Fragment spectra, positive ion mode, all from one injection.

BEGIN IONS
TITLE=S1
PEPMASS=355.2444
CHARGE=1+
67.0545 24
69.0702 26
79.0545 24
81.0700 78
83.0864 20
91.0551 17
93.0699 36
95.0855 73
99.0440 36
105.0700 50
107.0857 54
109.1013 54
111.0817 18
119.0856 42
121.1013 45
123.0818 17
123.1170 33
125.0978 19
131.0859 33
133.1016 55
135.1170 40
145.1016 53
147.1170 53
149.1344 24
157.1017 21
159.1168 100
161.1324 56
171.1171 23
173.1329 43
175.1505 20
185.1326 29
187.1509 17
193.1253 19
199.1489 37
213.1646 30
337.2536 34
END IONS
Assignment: Not annotated. Retention time: 245 s.

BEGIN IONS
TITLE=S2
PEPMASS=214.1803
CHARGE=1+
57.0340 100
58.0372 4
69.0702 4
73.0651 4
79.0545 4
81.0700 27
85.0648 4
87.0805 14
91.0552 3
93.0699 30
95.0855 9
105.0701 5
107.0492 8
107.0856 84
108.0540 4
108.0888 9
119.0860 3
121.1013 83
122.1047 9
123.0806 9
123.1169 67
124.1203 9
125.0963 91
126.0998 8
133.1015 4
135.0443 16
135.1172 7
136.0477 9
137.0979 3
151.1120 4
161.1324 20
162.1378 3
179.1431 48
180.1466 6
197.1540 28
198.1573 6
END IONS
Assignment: Likely formula C12H20O2 ([M+NH4]+, ion C12H24NO2+). Retention time: 248 s.
Annotated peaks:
- m/z 57.0340 C3H5O+ (C9H19NO lost)
- m/z 73.0651 C4H9O+ (C8H15NO lost)
- m/z 81.0700 C6H9+ (C6H15NO2 lost)
- m/z 87.0805 C5H11O+ (C7H13NO lost)
- m/z 93.0699 C7H9+ (C5H15NO2 lost)
- m/z 95.0855 C7H11+ (C5H13NO2 lost)
- m/z 105.0701 C8H9+ (C4H15NO2 lost)
- m/z 107.0492 C7H7O+ (C5H17NO lost)
- m/z 107.0856 C8H11+ (C4H13NO2 lost)
- m/z 123.1169 C9H15+ (C3H9NO2 lost)
- m/z 125.0963 C8H13O+ (C4H11NO lost)
- m/z 135.1172 C10H15+ (C2H9NO2 lost)
- m/z 151.1120 C10H15O+ (C2H9NO lost)
- m/z 161.1324 C12H17+ (2 H2O + NH3 lost)
- m/z 179.1431 C12H19O+ (H2O + NH3 lost)
- m/z 197.1540 C12H21O2+ (NH3 lost)

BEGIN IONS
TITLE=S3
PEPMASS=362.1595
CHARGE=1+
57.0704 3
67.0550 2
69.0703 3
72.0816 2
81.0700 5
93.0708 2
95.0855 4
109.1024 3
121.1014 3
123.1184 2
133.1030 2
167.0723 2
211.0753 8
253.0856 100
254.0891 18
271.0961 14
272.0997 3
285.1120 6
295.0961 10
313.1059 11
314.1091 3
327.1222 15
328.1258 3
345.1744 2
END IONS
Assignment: Likely formula C19H20O6 ([M+NH4]+, ion C19H24NO6+). Retention time: 244 s.
Candidates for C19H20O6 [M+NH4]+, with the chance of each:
- COC(=O)CCc1ccc(O)c(-c2cc(CCC(=O)O)ccc2O)c1 (in silico) 0.07
- COC(=O)CCc1ccc(Oc2cc(CCC(=O)O)ccc2O)cc1 (in silico) 0.03
- none of these 0.90
Annotated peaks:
- m/z 81.0700 C6H9+
- m/z 95.0855 C7H11+
- m/z 211.0753 C14H11O2+ (C5H13NO4 lost)
- m/z 253.0856 C16H13O3+ (C3H11NO3 lost)
- m/z 271.0961 C16H15O4+ (C3H9NO2 lost)
- m/z 285.1120 C17H17O4+ (C2H7NO2 lost)
- m/z 295.0961 C18H15O4+ (CH9NO2 lost)
- m/z 313.1059 C18H17O5+ (CH7NO lost)
- m/z 327.1222 C19H19O5+ (H2O + NH3 lost)

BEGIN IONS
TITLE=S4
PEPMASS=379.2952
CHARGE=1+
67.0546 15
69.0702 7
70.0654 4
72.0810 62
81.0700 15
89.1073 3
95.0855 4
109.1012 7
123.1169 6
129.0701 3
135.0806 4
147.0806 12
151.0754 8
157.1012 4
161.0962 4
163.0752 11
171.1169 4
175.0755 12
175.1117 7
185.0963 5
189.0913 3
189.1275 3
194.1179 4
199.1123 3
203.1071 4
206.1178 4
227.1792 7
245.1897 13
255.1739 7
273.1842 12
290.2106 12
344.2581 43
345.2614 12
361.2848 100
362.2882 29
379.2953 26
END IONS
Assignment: Likely formula C22H38N2O3 ([M+H]+, ion C22H39N2O3+). Retention time: 237 s.
Annotated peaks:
- m/z 67.0546 C5H7+
- m/z 69.0702 C5H9+
- m/z 70.0654 C4H8N+
- m/z 72.0810 C4H10N+
- m/z 81.0700 C6H9+
- m/z 95.0855 C7H11+
- m/z 109.1012 C8H13+
- m/z 123.1169 C9H15+
- m/z 147.0806 C10H11O+
- m/z 151.0754 C9H11O2+
- m/z 157.1012 C12H13+
- m/z 161.0962 C11H13O+
- m/z 163.0752 C10H11O2+
- m/z 171.1169 C13H15+
- m/z 175.0755 C11H11O2+
- m/z 175.1117 C12H15O+
- m/z 185.0963 C13H13O+ (C9H26N2O2 lost)
- m/z 194.1179 C11H16NO2+ (C11H23NO lost)
- m/z 203.1071 C13H15O2+ (C9H24N2O lost)
- m/z 245.1897 C17H25O+ (C5H14N2O2 lost)
- m/z 290.2106 C18H28NO2+ (C4H11NO lost)
- m/z 344.2581 C22H34NO2+ (H2O + NH3 lost)
- m/z 361.2848 C22H37N2O2+ (H2O lost)
- m/z 379.2953 precursor

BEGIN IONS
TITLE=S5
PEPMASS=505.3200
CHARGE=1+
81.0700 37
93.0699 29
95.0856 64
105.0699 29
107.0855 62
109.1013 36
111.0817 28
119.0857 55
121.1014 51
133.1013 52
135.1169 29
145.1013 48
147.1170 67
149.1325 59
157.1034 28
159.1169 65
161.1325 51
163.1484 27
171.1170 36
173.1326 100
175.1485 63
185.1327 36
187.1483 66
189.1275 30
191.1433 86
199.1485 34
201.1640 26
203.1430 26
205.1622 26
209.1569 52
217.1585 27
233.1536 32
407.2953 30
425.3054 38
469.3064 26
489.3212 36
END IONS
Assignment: Likely formula C29H44O7 ([M+H]+, ion C29H45O7+). Retention time: 243 s.
Annotated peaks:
- m/z 81.0700 C6H9+
- m/z 93.0699 C7H9+
- m/z 95.0856 C7H11+
- m/z 105.0699 C8H9+
- m/z 107.0855 C8H11+
- m/z 109.1013 C8H13+
- m/z 111.0817 C7H11O+
- m/z 119.0857 C9H11+
- m/z 133.1013 C10H13+
- m/z 135.1169 C10H15+
- m/z 145.1013 C11H13+
- m/z 147.1170 C11H15+
- m/z 149.1325 C11H17+
- m/z 159.1169 C12H15+
- m/z 161.1325 C12H17+
- m/z 163.1484 C12H19+
- m/z 171.1170 C13H15+
- m/z 173.1326 C13H17+
- m/z 175.1485 C13H19+
- m/z 185.1327 C14H17+
- m/z 187.1483 C14H19+
- m/z 189.1275 C13H17O+
- m/z 191.1433 C13H19O+
- m/z 199.1485 C15H19+
- m/z 201.1640 C15H21+
- m/z 203.1430 C14H19O+
- m/z 217.1585 C15H21O+
- m/z 233.1536 C15H21O2+
- m/z 407.2953 C28H39O2+ (CH6O5 lost)
- m/z 425.3054 C28H41O3+ (CH4O4 lost)

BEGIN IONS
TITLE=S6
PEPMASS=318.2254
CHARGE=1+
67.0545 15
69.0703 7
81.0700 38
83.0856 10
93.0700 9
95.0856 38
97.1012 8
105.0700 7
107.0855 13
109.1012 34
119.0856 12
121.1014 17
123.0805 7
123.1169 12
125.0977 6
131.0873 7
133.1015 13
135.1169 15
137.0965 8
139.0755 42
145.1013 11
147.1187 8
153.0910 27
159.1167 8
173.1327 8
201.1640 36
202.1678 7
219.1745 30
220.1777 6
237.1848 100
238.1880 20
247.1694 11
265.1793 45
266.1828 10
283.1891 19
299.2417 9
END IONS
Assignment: Likely formula C16H28O5 ([M+NH4]+, ion C16H32NO5+). Retention time: 243 s.
Annotated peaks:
- m/z 67.0545 C5H7+
- m/z 69.0703 C5H9+
- m/z 81.0700 C6H9+
- m/z 83.0856 C6H11+
- m/z 93.0700 C7H9+
- m/z 95.0856 C7H11+
- m/z 97.1012 C7H13+
- m/z 105.0700 C8H9+
- m/z 107.0855 C8H11+
- m/z 109.1012 C8H13+
- m/z 119.0856 C9H11+ (C7H21NO5 lost)
- m/z 123.0805 C8H11O+ (C8H21NO4 lost)
- m/z 123.1169 C9H15+ (C7H17NO5 lost)
- m/z 133.1015 C10H13+ (C6H19NO5 lost)
- m/z 135.1169 C10H15+ (C6H17NO5 lost)
- m/z 137.0965 C9H13O+ (C7H19NO4 lost)
- m/z 139.0755 C8H11O2+ (C8H21NO3 lost)
- m/z 145.1013 C11H13+ (C5H19NO5 lost)
- m/z 153.0910 C9H13O2+ (C7H19NO3 lost)
- m/z 159.1167 C12H15+ (C4H17NO5 lost)
- m/z 173.1327 C13H17+ (C3H15NO5 lost)
- m/z 201.1640 C15H21+ (CH11NO5 lost)
- m/z 219.1745 C15H23O+ (CH9NO4 lost)
- m/z 237.1848 C15H25O2+ (CH7NO3 lost)
- m/z 247.1694 C16H23O2+ (H9NO3 lost)
- m/z 265.1793 C16H25O3+ (2 H2O + NH3 lost)
- m/z 283.1891 C16H27O4+ (H2O + NH3 lost)

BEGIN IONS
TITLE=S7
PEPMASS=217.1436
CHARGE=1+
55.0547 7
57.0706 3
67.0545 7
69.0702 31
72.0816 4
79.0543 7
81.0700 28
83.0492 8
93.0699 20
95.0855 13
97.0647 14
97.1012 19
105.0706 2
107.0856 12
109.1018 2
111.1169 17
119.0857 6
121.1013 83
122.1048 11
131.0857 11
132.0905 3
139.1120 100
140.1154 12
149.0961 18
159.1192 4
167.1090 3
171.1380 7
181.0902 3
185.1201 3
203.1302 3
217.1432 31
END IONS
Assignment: [M+H]+, C11H20O4, C(CCCCC(=O)OC)CCCC(=O)O, 10-Methoxy-10-oxodecanoic acid [level 2] Shorthand FA 10:1;O2 methyl ester. Regioisomers cannot be ruled out by MS2. Class: Hydroxy acids and derivatives. Retention time: 244 s.
Annotated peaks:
- m/z 55.0547 C4H7+ (C7H14O4 lost)
- m/z 57.0706 C4H9+ (C7H12O4 lost)
- m/z 67.0545 C5H7+ (C6H14O4 lost)
- m/z 69.0702 C5H9+ (C6H12O4 lost)
- m/z 79.0543 C6H7+ (C5H14O4 lost)
- m/z 81.0700 C6H9+ (C5H12O4 lost)
- m/z 83.0492 C5H7O+ (C6H14O3 lost)
- m/z 93.0699 C7H9+ (C4H12O4 lost)
- m/z 95.0855 C7H11+ (C4H10O4 lost)
- m/z 97.0647 C6H9O+ (C5H12O3 lost)
- m/z 97.1012 C7H13+ (C4H8O4 lost)
- m/z 105.0706 C8H9+ (C3H12O4 lost)
- m/z 107.0856 C8H11+ (C3H10O4 lost)
- m/z 111.1169 C8H15+ (C3H6O4 lost)
- m/z 119.0857 C9H11+ (C2H10O4 lost)
- m/z 131.0857 C10H11+ (CH10O4 lost)
- m/z 139.1120 C9H15O+ (C2H6O3 lost)
- m/z 149.0961 C10H13O+ (CH8O3 lost)
- m/z 171.1380 C10H19O2+ (CH2O2 lost)
- m/z 217.1432 precursor

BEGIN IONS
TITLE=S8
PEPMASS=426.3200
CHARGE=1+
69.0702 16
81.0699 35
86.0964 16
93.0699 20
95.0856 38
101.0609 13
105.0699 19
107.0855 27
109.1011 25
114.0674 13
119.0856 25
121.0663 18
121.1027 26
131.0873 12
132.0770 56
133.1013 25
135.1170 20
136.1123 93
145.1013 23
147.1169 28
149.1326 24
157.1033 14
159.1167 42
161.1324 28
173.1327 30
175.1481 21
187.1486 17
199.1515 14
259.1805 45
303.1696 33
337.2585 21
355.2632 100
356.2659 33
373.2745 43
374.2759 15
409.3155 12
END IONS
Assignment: Ion formula C24H44NO5+; adduct and structure open. Likely class: Steroids and steroid derivatives. Retention time: 242 s.
Annotated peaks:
- m/z 69.0702 C5H9+
- m/z 81.0699 C6H9+
- m/z 93.0699 C7H9+
- m/z 95.0856 C7H11+
- m/z 101.0609 C5H9O2+
- m/z 105.0699 C8H9+
- m/z 107.0855 C8H11+
- m/z 109.1011 C8H13+
- m/z 119.0856 C9H11+
- m/z 133.1013 C10H13+
- m/z 135.1170 C10H15+
- m/z 145.1013 C11H13+
- m/z 147.1169 C11H15+
- m/z 149.1326 C11H17+
- m/z 159.1167 C12H15+
- m/z 161.1324 C12H17+
- m/z 173.1327 C13H17+
- m/z 175.1481 C13H19+
- m/z 187.1486 C14H19+
- m/z 355.2632 C24H35O2+ (H9NO3 lost)
- m/z 373.2745 C24H37O3+ (2 H2O + NH3 lost)

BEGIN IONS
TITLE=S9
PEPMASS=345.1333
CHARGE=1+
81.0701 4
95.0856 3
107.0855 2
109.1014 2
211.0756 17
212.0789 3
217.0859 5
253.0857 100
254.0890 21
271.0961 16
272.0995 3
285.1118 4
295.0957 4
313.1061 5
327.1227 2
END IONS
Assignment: Likely formula C19H20O6 ([M+H]+, ion C19H21O6+). Retention time: 245 s.
Annotated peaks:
- m/z 211.0756 C14H11O2+ (C5H10O4 lost)
- m/z 217.0859 C13H13O3+ (C6H8O3 lost)
- m/z 253.0857 C16H13O3+ (C3H8O3 lost)
- m/z 271.0961 C16H15O4+ (C3H6O2 lost)
- m/z 285.1118 C17H17O4+ (C2H4O2 lost)
- m/z 295.0957 C18H15O4+ (CH6O2 lost)
- m/z 313.1061 C18H17O5+ (CH4O lost)

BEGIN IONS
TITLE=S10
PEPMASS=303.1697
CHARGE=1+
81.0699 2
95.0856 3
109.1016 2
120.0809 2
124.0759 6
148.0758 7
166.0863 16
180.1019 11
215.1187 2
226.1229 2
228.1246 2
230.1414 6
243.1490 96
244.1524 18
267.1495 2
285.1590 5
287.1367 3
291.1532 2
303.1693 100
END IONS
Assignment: Ion formula C17H23N2O3+; adduct and structure open. Likely class: Tetrapyrroles and derivatives. Retention time: 242 s.
Annotated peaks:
- m/z 124.0759 C7H10NO+ (C10H13NO2 lost)
- m/z 148.0758 C9H10NO+ (C8H13NO2 lost)
- m/z 166.0863 C9H12NO2+ (C8H11NO lost)
- m/z 180.1019 C10H14NO2+ (C7H9NO lost)
- m/z 243.1490 C15H19N2O+ (C2H4O2 lost)
- m/z 285.1590 C17H21N2O2+ (H2O lost)
- m/z 303.1693 precursor

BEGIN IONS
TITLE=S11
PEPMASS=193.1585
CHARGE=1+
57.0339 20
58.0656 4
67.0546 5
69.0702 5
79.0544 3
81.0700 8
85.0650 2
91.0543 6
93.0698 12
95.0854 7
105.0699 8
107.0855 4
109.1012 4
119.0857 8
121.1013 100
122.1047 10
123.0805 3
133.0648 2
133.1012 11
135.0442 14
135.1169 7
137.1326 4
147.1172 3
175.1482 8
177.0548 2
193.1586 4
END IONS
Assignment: Ion formula C13H21O+; adduct and structure open. Retention time: 240 s.
Candidates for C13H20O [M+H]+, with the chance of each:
- 1-(2,4-dimethylcyclohex-3-en-1-yl)pent-1-en-3-one, CCC(=O)C=CC1CCC(C)=CC1C 0.13
- 1-(2,6,6-trimethylcyclohexa-1,3-dien-1-yl)butan-2-one, CCC(=O)CC1=C(C)C=CCC1(C)C 0.06
- none of these 0.81
Annotated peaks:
- m/z 57.0339 C3H5O+ (C10H16 lost)
- m/z 67.0546 C5H7+ (C8H14O lost)
- m/z 69.0702 C5H9+ (C8H12O lost)
- m/z 81.0700 C6H9+ (C7H12O lost)
- m/z 91.0543 C7H7+ (C6H14O lost)
- m/z 93.0698 C7H9+ (C6H12O lost)
- m/z 95.0854 C7H11+ (C6H10O lost)
- m/z 105.0699 C8H9+ (C5H12O lost)
- m/z 107.0855 C8H11+ (C5H10O lost)
- m/z 109.1012 C8H13+ (C5H8O lost)
- m/z 119.0857 C9H11+ (C4H10O lost)
- m/z 133.1012 C10H13+ (C3H8O lost)
- m/z 135.1169 C10H15+ (C3H6O lost)
- m/z 137.1326 C10H17+ (C3H4O lost)
- m/z 175.1482 C13H19+ (H2O lost)
- m/z 193.1586 precursor

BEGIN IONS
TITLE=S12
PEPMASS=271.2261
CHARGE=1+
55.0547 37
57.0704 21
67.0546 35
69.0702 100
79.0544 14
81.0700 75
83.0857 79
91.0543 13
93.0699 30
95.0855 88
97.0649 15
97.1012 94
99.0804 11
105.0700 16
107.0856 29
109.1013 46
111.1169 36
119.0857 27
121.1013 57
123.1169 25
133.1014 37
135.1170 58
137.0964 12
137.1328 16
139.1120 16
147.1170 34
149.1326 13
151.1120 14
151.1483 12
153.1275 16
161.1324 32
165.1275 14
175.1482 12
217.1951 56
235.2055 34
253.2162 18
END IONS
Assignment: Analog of FA 16:1; mass difference +15.9949, +O. Ion C16H31O3+, neutral C16H30O3. Suggests an extra oxygen (hydroxylated or oxidized form). The scaffold is a hypothesis. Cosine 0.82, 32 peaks. Retention time: 239 s.
Annotated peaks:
- m/z 55.0547 C4H7+
- m/z 57.0704 C4H9+
- m/z 67.0546 C5H7+
- m/z 69.0702 C5H9+
- m/z 79.0544 C6H7+ (C10H24O3 lost)
- m/z 81.0700 C6H9+ (C10H22O3 lost)
- m/z 83.0857 C6H11+ (C10H20O3 lost)
- m/z 91.0543 C7H7+ (C9H24O3 lost)
- m/z 93.0699 C7H9+ (C9H22O3 lost)
- m/z 95.0855 C7H11+ (C9H20O3 lost)
- m/z 97.0649 C6H9O+ (C10H22O2 lost)
- m/z 97.1012 C7H13+ (C9H18O3 lost)
- m/z 99.0804 C6H11O+ (C10H20O2 lost)
- m/z 107.0856 C8H11+ (C8H20O3 lost)
- m/z 109.1013 C8H13+ (C8H18O3 lost)
- m/z 111.1169 C8H15+ (C8H16O3 lost)
- m/z 123.1169 C9H15+ (C7H16O3 lost)
- m/z 135.1170 C10H15+ (C6H16O3 lost)
- m/z 137.0964 C9H13O+ (C7H18O2 lost)
- m/z 137.1328 C10H17+ (C6H14O3 lost)
- m/z 139.1120 C9H15O+ (C7H16O2 lost)
- m/z 149.1326 C11H17+ (C5H14O3 lost)
- m/z 151.1483 C11H19+ (C5H12O3 lost)
- m/z 153.1275 C10H17O+ (C6H14O2 lost)
- m/z 235.2055 C16H27O+ (2 H2O lost)
- m/z 253.2162 C16H29O2+ (H2O lost)

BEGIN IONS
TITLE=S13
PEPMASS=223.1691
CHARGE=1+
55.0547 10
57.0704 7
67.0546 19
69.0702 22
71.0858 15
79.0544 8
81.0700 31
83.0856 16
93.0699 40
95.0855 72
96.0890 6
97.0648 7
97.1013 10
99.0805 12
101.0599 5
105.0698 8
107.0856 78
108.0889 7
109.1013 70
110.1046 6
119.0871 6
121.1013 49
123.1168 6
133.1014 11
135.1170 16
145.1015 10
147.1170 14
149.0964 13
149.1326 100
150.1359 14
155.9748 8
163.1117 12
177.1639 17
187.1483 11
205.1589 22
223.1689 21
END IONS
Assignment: Ion formula C14H23O2+; adduct and structure open. Retention time: 243 s.
Annotated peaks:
- m/z 55.0547 C4H7+ (C10H16O2 lost)
- m/z 57.0704 C4H9+ (C10H14O2 lost)
- m/z 67.0546 C5H7+ (C9H16O2 lost)
- m/z 69.0702 C5H9+ (C9H14O2 lost)
- m/z 71.0858 C5H11+ (C9H12O2 lost)
- m/z 79.0544 C6H7+ (C8H16O2 lost)
- m/z 81.0700 C6H9+ (C8H14O2 lost)
- m/z 83.0856 C6H11+ (C8H12O2 lost)
- m/z 93.0699 C7H9+ (C7H14O2 lost)
- m/z 95.0855 C7H11+ (C7H12O2 lost)
- m/z 97.0648 C6H9O+ (C8H14O lost)
- m/z 97.1013 C7H13+ (C7H10O2 lost)
- m/z 99.0805 C6H11O+ (C8H12O lost)
- m/z 101.0599 C5H9O2+ (C9H14 lost)
- m/z 105.0698 C8H9+ (C6H14O2 lost)
- m/z 107.0856 C8H11+ (C6H12O2 lost)
- m/z 109.1013 C8H13+ (C6H10O2 lost)
- m/z 123.1168 C9H15+ (C5H8O2 lost)
- m/z 133.1014 C10H13+ (C4H10O2 lost)
- m/z 135.1170 C10H15+ (C4H8O2 lost)
- m/z 145.1015 C11H13+ (C3H10O2 lost)
- m/z 147.1170 C11H15+ (C3H8O2 lost)
- m/z 149.0964 C10H13O+ (C4H10O lost)
- m/z 149.1326 C11H17+ (C3H6O2 lost)
- m/z 163.1117 C11H15O+ (C3H8O lost)
- m/z 177.1639 C13H21+ (CH2O2 lost)
- m/z 187.1483 C14H19+ (2 H2O lost)
- m/z 205.1589 C14H21O+ (H2O lost)
- m/z 223.1689 precursor

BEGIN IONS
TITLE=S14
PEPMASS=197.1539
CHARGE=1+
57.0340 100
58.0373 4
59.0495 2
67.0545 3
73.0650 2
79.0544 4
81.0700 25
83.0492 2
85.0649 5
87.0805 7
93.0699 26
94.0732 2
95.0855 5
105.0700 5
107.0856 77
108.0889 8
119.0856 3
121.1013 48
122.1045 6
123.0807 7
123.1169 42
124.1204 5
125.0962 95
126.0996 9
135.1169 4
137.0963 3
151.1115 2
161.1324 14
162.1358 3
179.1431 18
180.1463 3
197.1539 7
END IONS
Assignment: Ion formula C12H21O2+; adduct and structure open. Retention time: 247 s.
Annotated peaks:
- m/z 57.0340 C3H5O+ (C9H16O lost)
- m/z 79.0544 C6H7+ (C6H14O2 lost)
- m/z 81.0700 C6H9+ (C6H12O2 lost)
- m/z 85.0649 C5H9O+ (C7H12O lost)
- m/z 87.0805 C5H11O+ (C7H10O lost)
- m/z 93.0699 C7H9+ (C5H12O2 lost)
- m/z 95.0855 C7H11+ (C5H10O2 lost)
- m/z 105.0700 C8H9+ (C4H12O2 lost)
- m/z 107.0856 C8H11+ (C4H10O2 lost)
- m/z 123.0807 C8H11O+ (C4H10O lost)
- m/z 123.1169 C9H15+ (C3H6O2 lost)
- m/z 125.0962 C8H13O+ (C4H8O lost)
- m/z 161.1324 C12H17+ (2 H2O lost)
- m/z 179.1431 C12H19O+ (H2O lost)
- m/z 197.1539 precursor

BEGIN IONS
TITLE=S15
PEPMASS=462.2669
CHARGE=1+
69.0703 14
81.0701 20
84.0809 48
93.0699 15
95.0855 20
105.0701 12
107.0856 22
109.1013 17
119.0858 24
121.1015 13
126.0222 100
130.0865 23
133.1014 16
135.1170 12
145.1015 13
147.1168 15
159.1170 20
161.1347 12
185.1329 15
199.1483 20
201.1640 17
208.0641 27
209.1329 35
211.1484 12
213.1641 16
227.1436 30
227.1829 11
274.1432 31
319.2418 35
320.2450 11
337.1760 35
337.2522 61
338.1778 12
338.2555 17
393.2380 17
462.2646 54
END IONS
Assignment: Tentative composition C26H40NO4S+. Retention time: 244 s.
Annotated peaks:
- m/z 69.0703 C5H9+
- m/z 81.0701 C6H9+
- m/z 84.0809 C5H10N+
- m/z 93.0699 C7H9+
- m/z 95.0855 C7H11+
- m/z 105.0701 C8H9+
- m/z 107.0856 C8H11+
- m/z 109.1013 C8H13+
- m/z 119.0858 C9H11+
- m/z 126.0222 C2H8NO3S+
- m/z 130.0865 C6H12NO2+
- m/z 133.1014 C10H13+
- m/z 135.1170 C10H15+
- m/z 145.1015 C11H13+
- m/z 147.1168 C11H15+
- m/z 159.1170 C12H15+
- m/z 161.1347 C9H21S+
- m/z 185.1329 C14H17+
- m/z 199.1483 C15H19+
- m/z 201.1640 C15H21+
- m/z 208.0641 C7H14NO4S+
- m/z 209.1329 C16H17+
- m/z 211.1484 C16H19+
- m/z 213.1641 C16H21+
- m/z 227.1436 C16H19O+
- m/z 227.1829 C14H27S+
- m/z 274.1432 C16H20NO3+ (C10H20OS lost)
- m/z 319.2418 C24H31+ (C2H9NO4S lost)
- m/z 337.2522 C24H33O+ (C2H7NO3S lost)
- m/z 462.2646 precursor

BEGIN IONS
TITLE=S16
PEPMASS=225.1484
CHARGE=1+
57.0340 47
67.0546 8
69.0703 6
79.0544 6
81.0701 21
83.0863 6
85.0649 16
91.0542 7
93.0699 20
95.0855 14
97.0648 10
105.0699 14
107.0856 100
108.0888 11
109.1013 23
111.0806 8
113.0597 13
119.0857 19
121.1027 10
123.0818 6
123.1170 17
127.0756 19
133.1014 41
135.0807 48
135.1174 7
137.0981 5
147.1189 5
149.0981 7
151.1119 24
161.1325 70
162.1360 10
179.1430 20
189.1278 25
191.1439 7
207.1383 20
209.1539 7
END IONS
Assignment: Likely formula C13H20O3 ([M+H]+, ion C13H21O3+). Retention time: 246 s.
Annotated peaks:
- m/z 57.0340 C3H5O+ (C10H16O2 lost)
- m/z 67.0546 C5H7+ (C8H14O3 lost)
- m/z 69.0703 C5H9+ (C8H12O3 lost)
- m/z 79.0544 C6H7+ (C7H14O3 lost)
- m/z 81.0701 C6H9+ (C7H12O3 lost)
- m/z 83.0863 C6H11+ (C7H10O3 lost)
- m/z 85.0649 C5H9O+ (C8H12O2 lost)
- m/z 91.0542 C7H7+ (C6H14O3 lost)
- m/z 93.0699 C7H9+ (C6H12O3 lost)
- m/z 95.0855 C7H11+ (C6H10O3 lost)
- m/z 97.0648 C6H9O+ (C7H12O2 lost)
- m/z 105.0699 C8H9+ (C5H12O3 lost)
- m/z 107.0856 C8H11+ (C5H10O3 lost)
- m/z 109.1013 C8H13+ (C5H8O3 lost)
- m/z 111.0806 C7H11O+ (C6H10O2 lost)
- m/z 113.0597 C6H9O2+ (C7H12O lost)
- m/z 119.0857 C9H11+ (C4H10O3 lost)
- m/z 123.0818 C8H11O+ (C5H10O2 lost)
- m/z 123.1170 C9H15+ (C4H6O3 lost)
- m/z 127.0756 C7H11O2+ (C6H10O lost)
- m/z 133.1014 C10H13+ (C3H8O3 lost)
- m/z 135.0807 C9H11O+ (C4H10O2 lost)
- m/z 135.1174 C10H15+ (C3H6O3 lost)
- m/z 151.1119 C10H15O+ (C3H6O2 lost)
- m/z 161.1325 C12H17+ (CH2O2 + H2O lost)
- m/z 179.1430 C12H19O+ (CH2O2 lost)
- m/z 189.1278 C13H17O+ (2 H2O lost)
- m/z 207.1383 C13H19O2+ (H2O lost)

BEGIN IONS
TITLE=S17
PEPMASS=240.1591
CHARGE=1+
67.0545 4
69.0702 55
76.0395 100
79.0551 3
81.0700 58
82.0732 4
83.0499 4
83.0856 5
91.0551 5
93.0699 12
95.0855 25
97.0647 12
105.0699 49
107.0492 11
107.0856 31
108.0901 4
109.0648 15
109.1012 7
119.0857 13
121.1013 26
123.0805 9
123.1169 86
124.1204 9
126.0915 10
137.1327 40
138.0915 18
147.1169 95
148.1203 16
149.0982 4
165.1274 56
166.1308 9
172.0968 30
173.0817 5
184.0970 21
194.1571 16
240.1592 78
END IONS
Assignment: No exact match. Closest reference: 3-hydroxydecanoyl glycine, CCCCCCCC(O)CC(=O)NCC(=O)O ([M+H-H2O]+ 228.1594), shifted by +12.0000 (+C). That gives C13H22NO3+. The scaffold is a hypothesis. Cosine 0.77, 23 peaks. Retention time: 242 s.
Annotated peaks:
- m/z 67.0545 C5H7+ (C8H15NO3 lost)
- m/z 69.0702 C5H9+ (C8H13NO3 lost)
- m/z 76.0395 C2H6NO2+ (C11H16O lost)
- m/z 79.0551 C6H7+ (C7H15NO3 lost)
- m/z 81.0700 C6H9+ (C7H13NO3 lost)
- m/z 83.0499 C5H7O+ (C8H15NO2 lost)
- m/z 83.0856 C6H11+ (C7H11NO3 lost)
- m/z 91.0551 C7H7+ (C6H15NO3 lost)
- m/z 93.0699 C7H9+ (C6H13NO3 lost)
- m/z 95.0855 C7H11+ (C6H11NO3 lost)
- m/z 97.0647 C6H9O+ (C7H13NO2 lost)
- m/z 105.0699 C8H9+ (C5H13NO3 lost)
- m/z 107.0856 C8H11+ (C5H11NO3 lost)
- m/z 109.0648 C7H9O+ (C6H13NO2 lost)
- m/z 109.1012 C8H13+ (C5H9NO3 lost)
- m/z 119.0857 C9H11+ (C4H11NO3 lost)
- m/z 123.0805 C8H11O+ (C5H11NO2 lost)
- m/z 123.1169 C9H15+ (C4H7NO3 lost)
- m/z 137.1327 C10H17+ (C3H5NO3 lost)
- m/z 147.1169 C11H15+ (C2H7NO3 lost)
- m/z 165.1274 C11H17O+ (C2H5NO2 lost)
- m/z 240.1592 precursor

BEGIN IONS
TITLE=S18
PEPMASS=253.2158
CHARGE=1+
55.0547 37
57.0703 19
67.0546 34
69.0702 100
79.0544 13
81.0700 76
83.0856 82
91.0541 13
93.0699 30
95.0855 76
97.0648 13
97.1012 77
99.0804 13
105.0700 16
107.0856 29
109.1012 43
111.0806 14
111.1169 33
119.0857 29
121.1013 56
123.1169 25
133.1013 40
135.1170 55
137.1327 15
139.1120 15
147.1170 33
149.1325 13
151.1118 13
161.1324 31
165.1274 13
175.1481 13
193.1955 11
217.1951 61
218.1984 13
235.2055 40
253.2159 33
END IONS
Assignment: Ion formula C16H29O2+; adduct and structure open. Likely class: Fatty Acyls. Retention time: 239 s.
Annotated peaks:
- m/z 55.0547 C4H7+ (C12H22O2 lost)
- m/z 57.0703 C4H9+ (C12H20O2 lost)
- m/z 67.0546 C5H7+ (C11H22O2 lost)
- m/z 69.0702 C5H9+ (C11H20O2 lost)
- m/z 79.0544 C6H7+ (C10H22O2 lost)
- m/z 81.0700 C6H9+ (C10H20O2 lost)
- m/z 83.0856 C6H11+ (C10H18O2 lost)
- m/z 91.0541 C7H7+ (C9H22O2 lost)
- m/z 93.0699 C7H9+ (C9H20O2 lost)
- m/z 95.0855 C7H11+ (C9H18O2 lost)
- m/z 97.0648 C6H9O+ (C10H20O lost)
- m/z 97.1012 C7H13+ (C9H16O2 lost)
- m/z 99.0804 C6H11O+ (C10H18O lost)
- m/z 105.0700 C8H9+ (C8H20O2 lost)
- m/z 107.0856 C8H11+ (C8H18O2 lost)
- m/z 109.1012 C8H13+ (C8H16O2 lost)
- m/z 111.0806 C7H11O+ (C9H18O lost)
- m/z 111.1169 C8H15+ (C8H14O2 lost)
- m/z 119.0857 C9H11+ (C7H18O2 lost)
- m/z 123.1169 C9H15+ (C7H14O2 lost)
- m/z 133.1013 C10H13+ (C6H16O2 lost)
- m/z 135.1170 C10H15+ (C6H14O2 lost)
- m/z 137.1327 C10H17+ (C6H12O2 lost)
- m/z 139.1120 C9H15O+ (C7H14O lost)
- m/z 149.1325 C11H17+ (C5H12O2 lost)
- m/z 151.1118 C10H15O+ (C6H14O lost)
- m/z 165.1274 C11H17O+ (C5H12O lost)
- m/z 175.1481 C13H19+ (C3H10O2 lost)
- m/z 193.1955 C14H25+ (C2H4O2 lost)
- m/z 217.1951 C16H25+ (2 H2O lost)
- m/z 235.2055 C16H27O+ (H2O lost)
- m/z 253.2159 precursor

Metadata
Organism: Mus musculus
Instrument: Q Exactive
Genotype: Ldlr knockout
Medium: high-fat diet
Time: age 10 weeks
Material: feces
Health: obstructive sleep apnea model
Method: RPLC positive mode Q Exactive
Treatment: intermittent hypoxia and hypercapnia
Dataset: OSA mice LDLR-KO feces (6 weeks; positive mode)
